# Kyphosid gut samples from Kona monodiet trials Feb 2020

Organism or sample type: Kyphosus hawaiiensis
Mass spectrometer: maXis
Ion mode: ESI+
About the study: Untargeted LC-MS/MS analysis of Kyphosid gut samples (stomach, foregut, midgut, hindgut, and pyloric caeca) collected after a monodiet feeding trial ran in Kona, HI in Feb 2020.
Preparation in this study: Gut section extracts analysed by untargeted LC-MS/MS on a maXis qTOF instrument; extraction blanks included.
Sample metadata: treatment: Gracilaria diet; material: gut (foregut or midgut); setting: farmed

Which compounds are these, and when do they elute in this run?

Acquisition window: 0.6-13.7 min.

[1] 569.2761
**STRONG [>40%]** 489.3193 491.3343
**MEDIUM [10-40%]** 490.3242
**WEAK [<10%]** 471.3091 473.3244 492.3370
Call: C27H46NaO9S+; most likely C27H46O9S as [M+Na]+. No structure assigned. Class: Steroids and steroid derivatives. Estimated probability 0.98. It comes off at 4.9 min.
Peak formulas, by exact mass: m/z 489.3193 C27H46NaO6+ (loss of SO3) | m/z 473.3244 C27H46NaO5+ (loss of O4S) | m/z 471.3091 C27H44NaO5+ (loss of H2O4S)

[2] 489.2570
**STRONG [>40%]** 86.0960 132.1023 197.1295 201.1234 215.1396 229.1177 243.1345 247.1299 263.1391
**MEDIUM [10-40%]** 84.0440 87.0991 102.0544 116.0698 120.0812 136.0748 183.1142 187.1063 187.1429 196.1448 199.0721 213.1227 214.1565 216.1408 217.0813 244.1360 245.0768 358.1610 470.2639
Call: C21H37N4O9+; most likely C21H36N4O9 as [M+H]+. No structure assigned. Class: Polypeptides. Estimated probability 0.95. It comes off at 3.8 min.
Peak formulas, by exact mass: m/z 358.1610 C15H24N3O7+ | m/z 263.1391 C14H19N2O3+ | m/z 247.1299 C10H19N2O5+ | m/z 245.0768 C9H13N2O6+ | m/z 243.1345 C11H19N2O4+ | m/z 229.1177 C10H17N2O4+ | m/z 217.0813 C8H13N2O5+ | m/z 215.1396 C10H19N2O3+ | m/z 213.1227 C10H17N2O3+ | m/z 201.1234 C9H17N2O3+ | m/z 199.0721 C8H11N2O4+ | m/z 196.1448 C10H18N3O+ | m/z 187.1429 C9H19N2O2+ | m/z 136.0748 C8H10NO+ | m/z 132.1023 C6H14NO2+ | m/z 120.0812 C8H10N+ | m/z 116.0698 C5H10NO2+ | m/z 102.0544 C4H8NO2+ | m/z 86.0960 C5H12N+ | m/z 84.0440 C4H6NO+

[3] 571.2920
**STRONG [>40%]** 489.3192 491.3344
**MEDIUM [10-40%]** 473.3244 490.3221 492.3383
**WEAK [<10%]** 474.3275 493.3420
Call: C27H48NaO9S+; most likely C27H48O9S as [M+Na]+. No structure assigned. Class: Steroids and steroid derivatives. Estimated probability 0.94. It comes off at 4.7 min.
Peak formulas, by exact mass: m/z 491.3344 C27H48NaO6+ (loss of SO3) | m/z 489.3192 C27H46NaO6+ (loss of H2O3S) | m/z 473.3244 C27H46NaO5+ (loss of H2O4S)
Candidates for C27H48O9S [M+Na]+, with the chance of each: 5beta-scymnol sulfate, CC(CCC(O)C(CO)COS(=O)(=O)O)C1CCC2C3C(O)CC4CC(O)CCC4(C)C3CC(O)C12C: 30% | something else: 70%

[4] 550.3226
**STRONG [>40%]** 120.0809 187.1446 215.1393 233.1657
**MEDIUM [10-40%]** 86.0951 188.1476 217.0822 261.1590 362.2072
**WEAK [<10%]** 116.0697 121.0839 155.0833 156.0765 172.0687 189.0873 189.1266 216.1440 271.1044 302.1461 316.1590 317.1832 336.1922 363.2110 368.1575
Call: C27H44N5O7+; most likely C27H43N5O7 as [M+H]+. No structure assigned. Class: Polypeptides. Estimated probability 0.96. It comes off at 4.3 min.
Peak formulas, by exact mass: m/z 362.2072 C19H28N3O4+ | m/z 336.1922 C17H26N3O4+ | m/z 302.1461 C11H20N5O5+ | m/z 271.1044 C10H15N4O5+ | m/z 261.1590 C15H21N2O2+ | m/z 233.1657 C14H21N2O+ | m/z 217.0822 C8H13N2O5+ | m/z 215.1393 C10H19N2O3+ | m/z 189.1266 C13H17O+ | m/z 189.0873 C7H13N2O4+ | m/z 187.1446 C9H19N2O2+ | m/z 156.0765 C6H10N3O2+ | m/z 120.0809 C8H10N+ | m/z 116.0697 C5H10NO2+

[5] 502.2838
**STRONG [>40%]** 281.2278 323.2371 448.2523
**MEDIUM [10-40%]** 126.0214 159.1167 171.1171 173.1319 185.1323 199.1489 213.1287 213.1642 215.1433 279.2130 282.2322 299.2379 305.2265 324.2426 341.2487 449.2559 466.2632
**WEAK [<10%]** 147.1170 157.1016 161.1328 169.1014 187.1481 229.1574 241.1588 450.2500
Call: C25H44NO7S+; most likely C25H43NO7S as [M+H]+. No structure assigned. Class: Steroids and steroid derivatives. Estimated probability 0.97. It comes off at 4.7 min.
Peak formulas, by exact mass: m/z 466.2632 C25H40NO5S+ (loss of 2 H2O) | m/z 450.2500 C21H40NO7S+ (loss of C4H4) | m/z 448.2523 C25H38NO4S+ (loss of 3 H2O) | m/z 323.2371 C23H31O+ | m/z 305.2265 C23H29+ | m/z 299.2379 C21H31O+ | m/z 281.2278 C18H33S+ | m/z 279.2130 C18H31S+ | m/z 241.1588 C17H21O+ | m/z 229.1574 C16H21O+ | m/z 215.1433 C15H19O+ | m/z 213.1642 C16H21+ | m/z 199.1489 C15H19+ | m/z 187.1481 C14H19+ | m/z 185.1323 C14H17+ | m/z 173.1319 C13H17+ | m/z 171.1171 C13H15+ | m/z 169.1014 C13H13+ | m/z 161.1328 C12H17+ | m/z 159.1167 C12H15+ | m/z 157.1016 C12H13+ | m/z 147.1170 C11H15+ | m/z 126.0214 C2H8NO3S+
Candidates for C25H43NO7S [M+H]+, with the chance of each: CC(CC(=O)NCCS(=O)(=O)O)C1CCC2C3C(O)C(O)C4CC(O)CCC4(C)C3CCC12C (in silico): 21% | CC12CCC(O)CC1CC(O)C1C2CC(O)C2(C)C(CCCC(=O)NCCS(=O)(=O)O)CCC12: 5% | CC(CC(=O)NCCS(=O)(=O)O)C1CCC2C3C(O)CC4CC(O)CCC4(C)C3CC(O)C12C: 3% | something else: 71%

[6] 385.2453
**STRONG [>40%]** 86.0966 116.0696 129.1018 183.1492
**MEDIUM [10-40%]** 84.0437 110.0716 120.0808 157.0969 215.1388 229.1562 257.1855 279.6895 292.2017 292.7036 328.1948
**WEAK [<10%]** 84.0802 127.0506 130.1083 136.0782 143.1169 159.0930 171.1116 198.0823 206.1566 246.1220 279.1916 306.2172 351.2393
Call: C18H33N4O5+; most likely C18H32N4O5 as [M+H]+. No structure assigned. Estimated probability 0.98. It comes off at 3.9 min.
Peak formulas, by exact mass: m/z 306.2172 C17H28N3O2+ (loss of CH5NO3) | m/z 292.2017 C16H26N3O2+ (loss of C2H7NO3) | m/z 279.1916 C12H27N2O5+ | m/z 257.1855 C13H25N2O3+ | m/z 215.1388 C10H19N2O3+ | m/z 183.1492 C10H19N2O+ | m/z 171.1116 C8H15N2O2+ | m/z 157.0969 C7H13N2O2+ | m/z 143.1169 C7H15N2O+ | m/z 129.1018 C6H13N2O+ | m/z 127.0506 C5H7N2O2+ | m/z 120.0808 C8H10N+ | m/z 116.0696 C5H10NO2+ | m/z 110.0716 C5H8N3+ | m/z 86.0966 C5H12N+ | m/z 84.0802 C5H10N+ | m/z 84.0437 C4H6NO+
Candidates for C18H32N4O5 [M+H]+, with the chance of each: CCC(C)C(NC(=O)C(NC(=O)CN)C(C)C)C(=O)N1CCCC1C(=O)O (in silico): 7% | CC(C)CC(NC(=O)C(NC(=O)CN)C(C)C)C(=O)N1CCCC1C(=O)O (in silico): 4% | something else: 89%

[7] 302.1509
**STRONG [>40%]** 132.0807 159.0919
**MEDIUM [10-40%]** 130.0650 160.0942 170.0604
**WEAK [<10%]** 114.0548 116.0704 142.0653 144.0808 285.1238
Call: C16H19N3O3, [M+H]+: trp-pro or an isomer (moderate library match). C1CCN(C(=O)C(N)Cc2c[nH]c3ccccc23)C1C(=O)O. Compound class: Organic acids and derivatives / Carboxylic acids and derivatives. It comes off at 3.9 min.
Peak formulas, by exact mass: m/z 285.1238 C16H17N2O3+ (loss of NH3) | m/z 170.0604 C11H8NO+ | m/z 159.0919 C10H11N2+ | m/z 144.0808 C10H10N+ | m/z 132.0807 C9H10N+

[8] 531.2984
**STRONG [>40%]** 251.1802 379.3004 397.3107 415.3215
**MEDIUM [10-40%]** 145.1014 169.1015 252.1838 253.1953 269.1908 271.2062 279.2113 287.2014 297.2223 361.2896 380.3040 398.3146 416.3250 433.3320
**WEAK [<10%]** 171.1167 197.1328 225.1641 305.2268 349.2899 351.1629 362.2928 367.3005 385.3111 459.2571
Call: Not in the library, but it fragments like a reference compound (CC(CCCC(C)(O)COS(=O)(=O)O)C1CCC2C3C(O)CC4CC(O)CCC4(C)C3CC(O)C12C) offset by -2.0157 = -H2. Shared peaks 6, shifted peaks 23. Likely C27H46O8S, observed as [M+H]+. The link is tentative. It comes off at 5.2 min.
Peak formulas, by exact mass: m/z 459.2571 C27H39O4S+ (loss of H8O4) | m/z 415.3215 C24H47O3S+ | m/z 397.3107 C24H45O2S+ | m/z 379.3004 C24H43OS+ | m/z 279.2113 C21H27+ | m/z 271.2062 C19H27O+ | m/z 269.1908 C19H25O+ | m/z 253.1953 C19H25+ | m/z 251.1802 C19H23+ | m/z 225.1641 C17H21+ | m/z 197.1328 C15H17+ | m/z 171.1167 C13H15+ | m/z 169.1015 C13H13+ | m/z 145.1014 C11H13+

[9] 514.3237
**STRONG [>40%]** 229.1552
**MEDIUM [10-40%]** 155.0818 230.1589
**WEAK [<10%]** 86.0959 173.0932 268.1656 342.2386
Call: C24H44N5O7+; most likely C24H43N5O7 as [M+H]+. No structure assigned. Estimated probability 0.93. It comes off at 4.2 min.
Peak formulas, by exact mass: m/z 342.2386 C17H32N3O4+ | m/z 268.1656 C13H22N3O3+ | m/z 229.1552 C11H21N2O3+ | m/z 155.0818 C7H11N2O2+ | m/z 86.0959 C5H12N+

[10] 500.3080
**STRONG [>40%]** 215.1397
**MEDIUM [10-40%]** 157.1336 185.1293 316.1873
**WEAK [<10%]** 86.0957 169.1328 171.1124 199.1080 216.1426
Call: C23H42N5O7+; most likely C23H41N5O7 as [M+H]+. No structure assigned. Class: Polypeptides. Estimated probability 0.99. It comes off at 3.8 min.
Peak formulas, by exact mass: m/z 316.1873 C14H26N3O5+ | m/z 215.1397 C10H19N2O3+ | m/z 199.1080 C9H15N2O3+ | m/z 185.1293 C9H17N2O2+ | m/z 171.1124 C8H15N2O2+ | m/z 169.1328 C9H17N2O+ | m/z 157.1336 C8H17N2O+ | m/z 86.0957 C5H12N+
Candidates for C23H41N5O7 [M+H]+, with the chance of each: CCC(C)C(NC(=O)C(C)N)C(=O)NC(C(=O)N1CCCC1C(=O)NC(C(=O)O)C(C)C)C(C)O (in silico): 5% | CC(C)CC(NC(=O)C(C)N)C(=O)NC(C(=O)N1CCCC1C(=O)NC(C(=O)O)C(C)C)C(C)O (in silico): 5% | CCC(C)C(N)C(=O)NC(C)C(=O)NC(C(=O)N1CCCC1C(=O)NC(C(=O)O)C(C)C)C(C)O (in silico): 4% | something else: 86%

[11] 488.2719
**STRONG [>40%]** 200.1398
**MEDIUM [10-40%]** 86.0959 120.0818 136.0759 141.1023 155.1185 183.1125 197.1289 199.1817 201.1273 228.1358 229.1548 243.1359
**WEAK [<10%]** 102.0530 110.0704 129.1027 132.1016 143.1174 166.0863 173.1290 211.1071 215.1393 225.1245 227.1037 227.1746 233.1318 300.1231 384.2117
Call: C21H38N5O8+; most likely C21H37N5O8 as [M+H]+. No structure assigned. Estimated probability 0.94. It comes off at 4.0 min.
Peak formulas, by exact mass: m/z 384.2117 C18H30N3O6+ | m/z 243.1359 C14H17N3O+• | m/z 233.1318 C18H17+ | m/z 229.1548 C11H21N2O3+ | m/z 227.1746 C12H23N2O2+ | m/z 227.1037 C10H15N2O4+ | m/z 225.1245 C11H17N2O3+ | m/z 215.1393 C10H19N2O3+ | m/z 211.1071 C10H15N2O3+ | m/z 201.1273 C14H17O+ | m/z 200.1398 C9H18N3O2+ | m/z 197.1289 C10H17N2O2+ | m/z 183.1125 C9H15N2O2+ | m/z 173.1290 C8H17N2O2+ | m/z 166.0863 C9H12NO2+ | m/z 155.1185 C8H15N2O+ | m/z 143.1174 C7H15N2O+ | m/z 141.1023 C7H13N2O+ | m/z 136.0759 C8H10NO+ | m/z 132.1016 C6H14NO2+ | m/z 129.1027 C6H13N2O+ | m/z 110.0704 C5H8N3+ | m/z 86.0959 C5H12N+

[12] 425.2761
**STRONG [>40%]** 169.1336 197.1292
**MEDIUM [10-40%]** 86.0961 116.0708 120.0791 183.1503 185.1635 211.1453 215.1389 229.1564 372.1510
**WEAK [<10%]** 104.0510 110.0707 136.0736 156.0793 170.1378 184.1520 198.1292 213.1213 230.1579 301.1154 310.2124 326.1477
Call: C21H37N4O5+; most likely C21H36N4O5 as [M+H]+. No structure assigned. Estimated probability 0.98. It comes off at 4.0 min.
Peak formulas, by exact mass: m/z 310.2124 C16H28N3O3+ | m/z 229.1564 C14H19N3+• | m/z 215.1389 C10H19N2O3+ | m/z 197.1292 C10H17N2O2+ | m/z 185.1635 C10H21N2O+ | m/z 169.1336 C9H17N2O+ | m/z 116.0708 C5H10NO2+ | m/z 110.0707 C5H8N3+ | m/z 86.0961 C5H12N+
Candidates for C21H36N4O5 [M+H]+, with the chance of each: CC(C)CC(NC(=O)C(NC(=O)C1CCCN1)C(C)C)C(=O)N1CCCC1C(=O)O (in silico): 7% | CCC(C)C(NC(=O)C(NC(=O)C1CCCN1)C(C)C)C(=O)N1CCCC1C(=O)O (in silico): 5% | something else: 88%

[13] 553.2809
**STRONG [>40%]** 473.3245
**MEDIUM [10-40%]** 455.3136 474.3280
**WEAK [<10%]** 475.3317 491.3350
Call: C27H46NaO8S+; most likely C27H46O8S as [M+Na]+. No structure assigned. Class: Steroids and steroid derivatives. Estimated probability 0.96. It comes off at 5.2 min.
Peak formulas, by exact mass: m/z 473.3245 C27H46NaO5+ (loss of SO3) | m/z 455.3136 C27H44NaO4+ (loss of H2O4S)

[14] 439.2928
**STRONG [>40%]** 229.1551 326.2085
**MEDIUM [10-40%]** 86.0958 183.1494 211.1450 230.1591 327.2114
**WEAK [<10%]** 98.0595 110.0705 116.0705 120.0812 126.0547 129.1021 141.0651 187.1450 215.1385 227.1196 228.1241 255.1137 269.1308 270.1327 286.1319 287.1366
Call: C22H39N4O5+; most likely C22H38N4O5 as [M+H]+. No structure assigned. Class: Polypeptides. Estimated probability 0.92. It comes off at 4.1 min.
Peak formulas, by exact mass: m/z 270.1327 C13H20NO5+ | m/z 229.1551 C11H21N2O3+ | m/z 228.1241 C11H18NO4+ | m/z 215.1385 C10H19N2O3+ | m/z 211.1450 C11H19N2O2+ | m/z 187.1450 C9H19N2O2+ | m/z 183.1494 C10H19N2O+ | m/z 141.0651 C6H9N2O2+ | m/z 129.1021 C6H13N2O+ | m/z 126.0547 C6H8NO2+ | m/z 120.0812 C8H10N+ | m/z 116.0705 C5H10NO2+ | m/z 110.0705 C5H8N3+ | m/z 98.0595 C5H8NO+ | m/z 86.0958 C5H12N+
Candidates for C22H38N4O5 [M+H]+, with the chance of each: CC(C)CC(N)C(=O)N1CCCC1C(=O)N1CCCC1C(=O)NC(CC(C)C)C(=O)O: 9% | CCC(C)C(N)C(=O)N1CCCC1C(=O)N1CCCC1C(=O)NC(CC(C)C)C(=O)O (in silico): 7% | CCC(C)C(NC(=O)C1CCCN1C(=O)C1CCCN1C(=O)C(N)CC(C)C)C(=O)O (in silico): 4% | CCC(C)C(N)C(=O)N1CCCC1C(=O)N1CCCC1C(=O)NC(C(=O)O)C(C)CC (in silico): 4% | something else: 76%

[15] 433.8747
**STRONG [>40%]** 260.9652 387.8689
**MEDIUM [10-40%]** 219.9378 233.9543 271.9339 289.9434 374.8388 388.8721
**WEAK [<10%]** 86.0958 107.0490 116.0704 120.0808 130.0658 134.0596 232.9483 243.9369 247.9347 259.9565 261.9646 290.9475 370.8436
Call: Ion formula C14H10BrClNO2S3+; adduct and structure open. Class: Carboxylic acids and derivatives. Estimated probability 1.00. It comes off at 3.8 min.
Peak formulas, by exact mass: m/z 387.8689 C13H8BrClNS3+ (loss of CH2O2) | m/z 370.8436 C13H5BrClS3+ (loss of CH5NO2) | m/z 233.9543 C10H5BrNO+ | m/z 232.9483 C8H6ClO2S2+ | m/z 134.0596 C8H8NO+ | m/z 130.0658 C9H8N+ | m/z 107.0490 C7H7O+

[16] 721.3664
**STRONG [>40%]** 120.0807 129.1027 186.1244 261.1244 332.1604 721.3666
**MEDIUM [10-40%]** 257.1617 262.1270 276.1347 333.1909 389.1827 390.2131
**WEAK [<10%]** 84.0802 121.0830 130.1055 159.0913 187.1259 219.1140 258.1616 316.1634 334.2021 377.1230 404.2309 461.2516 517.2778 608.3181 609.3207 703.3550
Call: C36H49N8O8+; most likely C36H48N8O8 as [M+H]+. No structure assigned. Estimated probability 0.91. It comes off at 4.3 min.
Peak formulas, by exact mass: m/z 721.3666 precursor | m/z 703.3550 C36H47N8O7+ (loss of H2O) | m/z 609.3207 C35H41N6O4+ | m/z 276.1347 C14H18N3O3+ | m/z 261.1244 C14H17N2O3+ | m/z 186.1244 C8H16N3O2+ | m/z 159.0913 C10H11N2+ | m/z 129.1027 C6H13N2O+ | m/z 120.0807 C8H10N+ | m/z 84.0802 C5H10N+

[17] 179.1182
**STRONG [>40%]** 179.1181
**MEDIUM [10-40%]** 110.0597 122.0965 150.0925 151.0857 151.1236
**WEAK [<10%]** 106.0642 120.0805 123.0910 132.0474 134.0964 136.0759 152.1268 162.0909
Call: Ion formula C10H15N2O+; adduct and structure open. Estimated probability 0.99. It comes off at 3.8 min.
Peak formulas, by exact mass: m/z 179.1181 precursor | m/z 162.0909 C10H12NO+ (loss of NH3) | m/z 151.1236 C9H15N2+ (loss of CO) | m/z 151.0857 C8H11N2O+ (loss of C2H4) | m/z 136.0759 C8H10NO+ (loss of C2H5N) | m/z 134.0964 C9H12N+ (loss of CH3NO) | m/z 123.0910 C7H11N2+ (loss of C3H4O) | m/z 122.0965 C8H12N+ (loss of C2H3NO) | m/z 120.0805 C8H10N+ (loss of C2H5NO) | m/z 110.0597 C6H8NO+ (loss of C4H7N) | m/z 106.0642 C7H8N+ (loss of C3H7NO)

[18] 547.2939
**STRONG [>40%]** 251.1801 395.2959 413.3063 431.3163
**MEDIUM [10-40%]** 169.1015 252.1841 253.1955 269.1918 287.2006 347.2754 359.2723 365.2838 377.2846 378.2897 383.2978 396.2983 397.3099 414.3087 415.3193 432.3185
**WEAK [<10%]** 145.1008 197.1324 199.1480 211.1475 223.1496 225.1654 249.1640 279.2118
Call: Ion formula C27H47O9S+; adduct and structure open. Class: Steroids and steroid derivatives. Estimated probability 0.99. It comes off at 4.9 min.
Peak formulas, by exact mass: m/z 431.3163 C24H47O4S+ | m/z 413.3063 C24H45O3S+ | m/z 395.2959 C24H43O2S+ | m/z 383.2978 C23H43O2S+ | m/z 377.2846 C24H41OS+ | m/z 365.2838 C26H37O+ | m/z 347.2754 C23H39S+ | m/z 287.2006 C19H27O2+ | m/z 279.2118 C21H27+ | m/z 269.1918 C16H29OS+ | m/z 253.1955 C19H25+ | m/z 251.1801 C19H23+ | m/z 249.1640 C19H21+ | m/z 211.1475 C16H19+ | m/z 199.1480 C15H19+ | m/z 197.1324 C15H17+ | m/z 169.1015 C13H13+ | m/z 145.1008 C11H13+

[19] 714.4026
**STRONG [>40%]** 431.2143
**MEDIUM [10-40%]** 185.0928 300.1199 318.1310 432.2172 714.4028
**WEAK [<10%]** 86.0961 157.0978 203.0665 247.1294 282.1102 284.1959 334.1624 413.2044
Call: C32H56N7O11+; most likely C32H55N7O11 as [M+H]+. No structure assigned. Estimated probability 0.94. It comes off at 4.2 min.
Peak formulas, by exact mass: m/z 714.4028 precursor | m/z 431.2143 C18H31N4O8+ | m/z 284.1959 C14H26N3O3+ | m/z 282.1102 C13H12N7O+ | m/z 185.0928 C8H13N2O3+ | m/z 157.0978 C7H13N2O2+ | m/z 86.0961 C5H12N+

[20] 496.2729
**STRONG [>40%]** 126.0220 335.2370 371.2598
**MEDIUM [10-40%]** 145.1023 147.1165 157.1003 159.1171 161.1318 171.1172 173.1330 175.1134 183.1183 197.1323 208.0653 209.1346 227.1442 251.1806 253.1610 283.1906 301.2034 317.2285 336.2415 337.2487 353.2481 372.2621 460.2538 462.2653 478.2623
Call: Ion formula probably C26H42NO6S+. Class: Steroids and steroid derivatives. Estimated probability 0.90. It comes off at 5.0 min.
Peak formulas, by exact mass: m/z 478.2623 C26H40NO5S+ (loss of H2O) | m/z 460.2538 C26H38NO4S+ (loss of 2 H2O) | m/z 353.2481 C24H33O2+ | m/z 335.2370 C24H31O+ | m/z 317.2285 C21H33S+ | m/z 301.2034 C19H27NO2+• | m/z 283.1906 C16H27O4+ | m/z 253.1610 C15H25OS+ | m/z 251.1806 C19H23+ | m/z 209.1346 C13H21S+ | m/z 197.1323 C15H17+ | m/z 173.1330 C13H17+ | m/z 171.1172 C13H15+ | m/z 161.1318 C12H17+ | m/z 159.1171 C12H15+ | m/z 157.1003 C12H13+ | m/z 147.1165 C11H15+ | m/z 126.0220 C2H8NO3S+

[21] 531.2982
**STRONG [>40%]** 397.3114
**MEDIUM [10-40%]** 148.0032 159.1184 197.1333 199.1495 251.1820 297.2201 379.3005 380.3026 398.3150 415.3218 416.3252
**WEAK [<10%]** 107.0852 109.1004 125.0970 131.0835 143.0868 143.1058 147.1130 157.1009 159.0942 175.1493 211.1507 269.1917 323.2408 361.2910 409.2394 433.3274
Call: Ion formula C27H47O8S+; adduct and structure open. Class: Steroids and steroid derivatives. Estimated probability 0.92. It comes off at 4.7 min.
Peak formulas, by exact mass: m/z 415.3218 C24H47O3S+ | m/z 397.3114 C24H45O2S+ | m/z 379.3005 C24H43OS+ | m/z 361.2910 C24H41S+ | m/z 269.1917 C16H29OS+ | m/z 251.1820 C16H27S+ | m/z 211.1507 C13H23S+ | m/z 197.1333 C15H17+ | m/z 157.1009 C12H13+ | m/z 143.1058 C8H15O2+ | m/z 109.1004 C8H13+ | m/z 107.0852 C8H11+
